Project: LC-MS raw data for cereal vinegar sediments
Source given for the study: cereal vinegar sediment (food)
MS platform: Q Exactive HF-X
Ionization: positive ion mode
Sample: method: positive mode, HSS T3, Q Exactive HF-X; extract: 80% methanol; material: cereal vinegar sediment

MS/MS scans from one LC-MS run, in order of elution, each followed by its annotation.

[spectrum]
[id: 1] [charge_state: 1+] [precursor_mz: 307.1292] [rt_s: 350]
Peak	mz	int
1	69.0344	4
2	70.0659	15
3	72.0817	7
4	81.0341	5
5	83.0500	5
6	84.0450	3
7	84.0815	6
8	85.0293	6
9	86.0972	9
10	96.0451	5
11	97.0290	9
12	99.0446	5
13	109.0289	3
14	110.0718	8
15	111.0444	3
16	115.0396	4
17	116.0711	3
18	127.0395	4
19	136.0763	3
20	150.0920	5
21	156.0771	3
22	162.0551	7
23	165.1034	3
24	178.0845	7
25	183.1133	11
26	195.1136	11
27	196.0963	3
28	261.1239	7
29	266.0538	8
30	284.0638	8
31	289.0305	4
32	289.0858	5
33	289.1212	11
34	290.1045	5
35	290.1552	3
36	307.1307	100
Composition C15H19N2O5+; not identified further.
Fragment ions: m/z 307.1307 precursor | m/z 290.1045 C15H16NO5+ (loss of NH3) | m/z 261.1239 C14H17N2O3+ (loss of CH2O2) | m/z 195.1136 C10H15N2O2+ (loss of C5H4O3) | m/z 183.1133 C9H15N2O2+ (loss of C6H4O3) | m/z 165.1034 C9H13N2O+ (loss of C6H6O4) | m/z 162.0551 C9H8NO2+ (loss of C6H11NO3) | m/z 150.0920 C9H12NO+ (loss of C6H7NO4) | m/z 136.0763 C8H10NO+ (loss of C7H9NO4) | m/z 127.0395 C6H7O3+ (loss of C9H12N2O2) | m/z 116.0711 C5H10NO2+ (loss of C10H9NO3) | m/z 115.0396 C5H7O3+ (loss of C10H12N2O2) | m/z 111.0444 C6H7O2+ (loss of C9H12N2O3) | m/z 109.0289 C6H5O2+ (loss of C9H14N2O3) | m/z 99.0446 C5H7O2+ | m/z 97.0290 C5H5O2+ | m/z 96.0451 C5H6NO+ | m/z 86.0972 C5H12N+ | m/z 85.0293 C4H5O2+ | m/z 84.0815 C5H10N+ | m/z 84.0450 C4H6NO+ | m/z 83.0500 C5H7O+ | m/z 81.0341 C5H5O+ | m/z 72.0817 C4H10N+ | m/z 70.0659 C4H8N+ | m/z 69.0344 C4H5O+

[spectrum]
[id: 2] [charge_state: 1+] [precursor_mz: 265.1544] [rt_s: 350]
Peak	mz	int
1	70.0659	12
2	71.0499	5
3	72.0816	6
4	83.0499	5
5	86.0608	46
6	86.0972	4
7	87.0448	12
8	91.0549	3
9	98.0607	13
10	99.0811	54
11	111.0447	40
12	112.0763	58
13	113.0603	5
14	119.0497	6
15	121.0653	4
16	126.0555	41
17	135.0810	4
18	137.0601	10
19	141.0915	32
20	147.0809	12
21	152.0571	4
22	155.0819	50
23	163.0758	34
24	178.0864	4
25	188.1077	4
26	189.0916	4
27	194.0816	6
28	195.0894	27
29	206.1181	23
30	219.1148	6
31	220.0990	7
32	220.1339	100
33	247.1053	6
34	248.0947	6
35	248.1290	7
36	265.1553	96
Best ion formula, uncertain: C14H21N2O3+.
Fragment ions: m/z 265.1553 precursor | m/z 248.1290 C14H18NO3+ (loss of NH3) | m/z 220.1339 C13H18NO2+ (loss of CH3NO) | m/z 219.1148 C12H15N2O2+ (loss of C2H6O) | m/z 206.1181 C12H16NO2+ (loss of C2H5NO) | m/z 195.0894 C10H13NO3+• | m/z 194.0816 C10H12NO3+ (loss of C4H9N) | m/z 178.0864 C10H12NO2+ (loss of C4H9NO) | m/z 163.0758 C10H11O2+ (loss of C4H10N2O) | m/z 155.0819 C7H11N2O2+ (loss of C7H10O) | m/z 147.0809 C10H11O+ (loss of C4H10N2O2) | m/z 141.0915 C8H13O2+ (loss of C6H8N2O) | m/z 137.0601 C8H9O2+ (loss of C6H12N2O) | m/z 126.0555 C6H8NO2+ (loss of C8H13NO) | m/z 119.0497 C8H7O+ (loss of C6H14N2O2) | m/z 113.0603 C6H9O2+ (loss of C8H12N2O) | m/z 112.0763 C6H10NO+ (loss of C8H11NO2) | m/z 111.0447 C6H7O2+ (loss of C8H14N2O) | m/z 99.0811 C6H11O+ (loss of C8H10N2O2) | m/z 98.0607 C5H8NO+ (loss of C9H13NO2) | m/z 87.0448 C4H7O2+ (loss of C10H14N2O) | m/z 86.0608 C4H8NO+ (loss of C10H13NO2) | m/z 83.0499 C5H7O+ (loss of C9H14N2O2) | m/z 72.0816 C4H10N+ (loss of C10H11NO3) | m/z 71.0499 C4H7O+ (loss of C10H14N2O2) | m/z 70.0659 C4H8N+ (loss of C10H13NO3)

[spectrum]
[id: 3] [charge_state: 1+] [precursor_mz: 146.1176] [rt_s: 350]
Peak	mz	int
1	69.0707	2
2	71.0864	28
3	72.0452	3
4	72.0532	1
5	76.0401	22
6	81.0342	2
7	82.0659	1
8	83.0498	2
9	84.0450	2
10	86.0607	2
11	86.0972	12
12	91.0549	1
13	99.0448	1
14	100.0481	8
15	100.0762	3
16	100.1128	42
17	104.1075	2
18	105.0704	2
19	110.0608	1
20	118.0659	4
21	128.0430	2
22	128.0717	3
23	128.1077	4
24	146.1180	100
Composition C7H16NO2+; not identified further. Likely class: Carboxylic acids and derivatives.
Fragment ions: m/z 146.1180 precursor | m/z 128.1077 C7H14NO+ (loss of H2O) | m/z 100.1128 C6H14N+ (loss of CH2O2) | m/z 100.0762 C5H10NO+ (loss of C2H6O) | m/z 86.0972 C5H12N+ (loss of C2H4O2) | m/z 84.0450 C4H6NO+ (loss of C3H10O) | m/z 83.0498 C5H7O+ (loss of C2H9NO) | m/z 76.0401 C2H6NO2+ (loss of C5H10) | m/z 72.0452 C3H6NO+ (loss of C4H10O) | m/z 71.0864 C5H11+ (loss of C2H5NO2) | m/z 69.0707 C5H9+ (loss of C2H7NO2)
